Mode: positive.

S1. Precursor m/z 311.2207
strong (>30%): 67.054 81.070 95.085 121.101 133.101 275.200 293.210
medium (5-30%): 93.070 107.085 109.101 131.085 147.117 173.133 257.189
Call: Composition C18H31O4+; not identified further. Likely class: Fatty Acyls. Observed at 4.3 min.
Fragment ions: 293.210 = C18H29O3+ (H2O lost); 275.200 = C18H27O2+ (2 H2O lost); 257.189 = C18H25O+ (3 H2O lost); 147.117 = C11H15+; 133.101 = C10H13+; 131.085 = C10H11+; 121.101 = C9H13+; 109.101 = C8H13+; 107.085 = C8H11+; 95.085 = C7H11+; 93.070 = C7H9+; 81.070 = C6H9+; 67.054 = C5H7+

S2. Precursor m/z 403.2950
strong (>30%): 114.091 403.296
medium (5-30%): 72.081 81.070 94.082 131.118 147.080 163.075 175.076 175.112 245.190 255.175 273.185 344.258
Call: Ion formula probably C24H39N2O3+. Observed at 5.3 min.
Fragment ions: 403.296 = C24H39N2O3+ precursor; 344.258 = C22H34NO2+ (C2H5NO lost); 273.185 = C18H25O2+; 255.175 = C18H23O+; 245.190 = C17H25O+; 175.112 = C12H15O+; 175.076 = C11H11O2+; 163.075 = C10H11O2+; 147.080 = C10H11O+; 131.118 = C6H15N2O+; 114.091 = C6H12NO+; 81.070 = C6H9+; 72.081 = C4H10N+

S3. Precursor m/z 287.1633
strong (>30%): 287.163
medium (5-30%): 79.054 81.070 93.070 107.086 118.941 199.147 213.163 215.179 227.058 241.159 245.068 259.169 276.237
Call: Composition C18H23O3+; not identified further. Observed at 3.3 min.
Fragment ions: 287.163 = C18H23O3+ precursor; 259.169 = C17H23O2+ (CO lost); 241.159 = C17H21O+ (CH2O2 lost); 215.179 = C16H23+ (C2O3 lost); 213.163 = C16H21+ (C2H2O3 lost); 107.086 = C8H11+; 93.070 = C7H9+; 81.070 = C6H9+; 79.054 = C6H7+

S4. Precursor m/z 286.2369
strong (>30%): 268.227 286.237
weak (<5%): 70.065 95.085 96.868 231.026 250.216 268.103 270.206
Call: Likely formula C16H31NO3 ([M+H]+, ion C16H32NO3+). Observed at 3.4 min.
Candidates for C16H31NO3 [M+H]+, with the chance of each: 0.14 CC1NC(CCCCCCCCCC(=O)O)CCC1O (in silico); 0.86 not listed
Fragment ions: 286.237 = C16H32NO3+ precursor; 270.206 = C15H28NO3+ (CH4 lost); 268.227 = C16H30NO2+ (H2O lost); 250.216 = C16H28NO+ (2 H2O lost); 95.085 = C7H11+; 70.065 = C4H8N+

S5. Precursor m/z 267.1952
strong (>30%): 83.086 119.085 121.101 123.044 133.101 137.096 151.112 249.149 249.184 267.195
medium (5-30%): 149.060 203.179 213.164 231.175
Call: Composition C16H27O3+; not identified further. Observed at 4.5 min.
Fragment ions: 267.195 = C16H27O3+ precursor; 249.184 = C16H25O2+ (H2O lost); 231.175 = C16H23O+ (2 H2O lost); 213.164 = C16H21+ (3 H2O lost); 203.179 = C15H23+ (CH2O2 + H2O lost); 151.112 = C10H15O+; 137.096 = C9H13O+; 133.101 = C10H13+; 123.044 = C7H7O2+; 121.101 = C9H13+; 119.085 = C9H11+; 83.086 = C6H11+

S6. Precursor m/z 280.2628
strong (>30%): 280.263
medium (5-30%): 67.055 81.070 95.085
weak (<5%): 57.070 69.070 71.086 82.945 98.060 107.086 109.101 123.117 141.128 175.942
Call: Composition C18H34NO+; not identified further. Observed at 7.2 min.
Fragment ions: 280.263 = C18H34NO+ precursor; 141.128 = C9H17O+; 123.117 = C9H15+; 109.101 = C8H13+; 107.086 = C8H11+; 98.060 = C5H8NO+; 95.085 = C7H11+; 81.070 = C6H9+; 71.086 = C5H11+; 69.070 = C5H9+; 67.055 = C5H7+; 57.070 = C4H9+

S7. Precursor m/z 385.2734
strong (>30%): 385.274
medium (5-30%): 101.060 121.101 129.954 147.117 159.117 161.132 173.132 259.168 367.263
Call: Composition C25H37O3+; not identified further. Observed at 4.7 min.
Fragment ions: 385.274 = C25H37O3+ precursor; 367.263 = C25H35O2+ (H2O lost); 173.132 = C13H17+; 161.132 = C12H17+; 159.117 = C12H15+; 147.117 = C11H15+; 121.101 = C9H13+; 101.060 = C5H9O2+

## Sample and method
Sample origin: Rattus
MS platform: Q Exactive
Preparation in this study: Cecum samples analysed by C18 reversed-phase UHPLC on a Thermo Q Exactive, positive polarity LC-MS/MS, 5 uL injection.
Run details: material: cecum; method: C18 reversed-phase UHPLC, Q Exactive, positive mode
Title: SEED - Rat Cecum
